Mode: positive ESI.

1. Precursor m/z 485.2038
(189.0667, 2%)[C7H10FN2O3+] (207.0735, 2%) (301.0876, 2%)
(301.1190, 26%) (302.1251, 3%) (303.1169, 3%)
(383.1393, 2%) (449.1770, 1%) (467.1924, 11%)[C22H24FN8O3+ (loss of H2O)]
(468.1931, 2%) (482.1926, 1%) (482.2683, 1%)
(482.7001, 2%) (483.1664, 2%) (485.2037, 100%)[C22H26FN8O4+ precursor]
Annotation: Level 4: C22H25FN8O4 | [M+H]+. tR 2.0 min.

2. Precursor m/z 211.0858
(168.0675, 12%)[C11H8N2+•] (169.0702, 2%) (181.0735, 1%)
(182.0805, 1%) (183.0913, 6%)[C12H11N2+ (loss of CO)] (184.0989, 1%)
(196.0620, 6%)[C12H8N2O+•] (211.0858, 100%)[C13H11N2O+ precursor]
Annotation: Neutral formula C13H10N2O ([M+H]+); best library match Pyocyanin, SMILES Cn1c2cccc(=O)c-2nc2ccccc21. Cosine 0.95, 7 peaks. tR 1.7 min.

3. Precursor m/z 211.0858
(168.0671, 14%)[C11H8N2+•] (169.0694, 2%) (182.0820, 1%)
(183.0903, 9%)[C12H11N2+ (loss of CO)] (196.0616, 6%)[C12H8N2O+•] (197.0655, 1%)
(211.0856, 100%)[C13H11N2O+ precursor]
Annotation: Putatively Pyocyanin (C13H10N2O, [M+H]+): Cn1c2cccc(=O)c-2nc2ccccc21. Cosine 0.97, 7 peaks. tR 1.7 min.

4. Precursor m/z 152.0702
(93.0326, 9%)[C6H5O+ (loss of C2H5NO)] (107.0155, 9%) (110.0595, 100%)[C6H8NO+ (loss of C2H2O)]
(118.0134, 15%) (120.0231, 5%) (124.0303, 8%)
(129.0204, 14%) (132.9791, 6%) (133.0361, 19%)
(142.0385, 9%) (146.0281, 5%) (152.0699, 93%)[C8H10NO2+ precursor]
Annotation: C8H10NO2+; most likely C8H9NO2 as [M+H]+. No structure assigned. tR 1.9 min.
Chance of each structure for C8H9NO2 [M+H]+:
3-Acetamidophenol, CC(=O)Nc1cccc(O)c1 0.35
N-[(E)-2-(furan-3-yl)ethenyl]acetamide, CC(=O)NC=Cc1ccoc1 0.04
other 0.61

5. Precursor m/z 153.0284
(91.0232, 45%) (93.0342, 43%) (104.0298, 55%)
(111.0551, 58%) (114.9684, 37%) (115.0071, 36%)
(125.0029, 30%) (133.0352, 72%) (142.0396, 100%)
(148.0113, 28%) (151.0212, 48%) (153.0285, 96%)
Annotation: Unassigned. tR 1.8 min.

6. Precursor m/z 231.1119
(130.0649, 19%)[C9H8N+ indolylmethyl (quinolinium)] (143.0727, 6%) (144.0776, 7%)
(154.0637, 8%)[C11H8N+ (loss of C2H7NO2)] (156.0805, 8%)[C11H10N+ (loss of C2H5NO2)] (157.0887, 7%)
(158.0956, 100%)[C11H12N+ (loss of C2H3NO2)] (159.0998, 14%) (168.0798, 18%)[C12H10N+ (loss of CH5NO2)]
(169.0843, 9%) (185.1082, 6%) (188.0701, 19%)[C11H10NO2+ (loss of C2H5N)]
(214.0840, 45%) (215.0895, 10%) (231.1101, 61%)[C13H15N2O2+ precursor]
Annotation: Tetrahydroharman-3-carboxylic acid, C13H14N2O2, [M+H]+, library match (level 2). SMILES CC1NC(C(=O)O)Cc2c1[nH]c1ccccc21. tR 2.2 min.

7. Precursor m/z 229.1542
(86.0968, 51%)[C5H12N+] (116.0707, 100%)[C5H10NO2+] (117.0713, 6%)
(122.0602, 9%)[C7H8NO+] (136.0571, 7%) (136.9265, 9%)
(155.1411, 9%) (163.9360, 21%) (164.1072, 16%)[C10H14NO+ (loss of CH7NO2)]
(179.0627, 8%) (181.9562, 7%) (186.9853, 9%)
(188.9331, 9%) (205.0378, 12%) (206.9664, 10%)
(210.9246, 7%) (212.0354, 7%) (216.9370, 10%)
(229.1538, 81%)[C11H21N2O3+ precursor]
Annotation: C11H21N2O3+; most likely C11H20N2O3 as [M+H]+. No structure assigned. Class: Carboxylic acids and derivatives. tR 1.6 min.
Chance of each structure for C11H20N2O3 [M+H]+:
H-Ile-Pro-OH, CCC(C)C(N)C(=O)N1CCCC1C(=O)O 0.25
Leucylproline, CC(C)CC(N)C(=O)N1CCCC1C(=O)O 0.15
other 0.60

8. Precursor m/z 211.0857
(168.0674, 11%)[C11H8N2+•] (169.0718, 2%) (182.0836, 1%)
(183.0915, 6%)[C12H11N2+ (loss of CO)] (184.0926, 1%) (196.0621, 6%)[C12H8N2O+•]
(197.0676, 1%) (211.0857, 100%)[C13H11N2O+ precursor]
Annotation: [M+H]+ of Pyocyanin (C13H10N2O); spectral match. Cn1c2cccc(=O)c-2nc2ccccc21. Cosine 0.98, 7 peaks. tR 1.7 min.

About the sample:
Organism or sample type: Homo sapiens
Mass spectrometer: maXis impact HD
This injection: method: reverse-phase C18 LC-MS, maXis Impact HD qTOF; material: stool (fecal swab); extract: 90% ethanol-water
Data set: American Gut Phase 1 - Metabolomics
Tags: human, stool, fecal, metabolome
MassIVE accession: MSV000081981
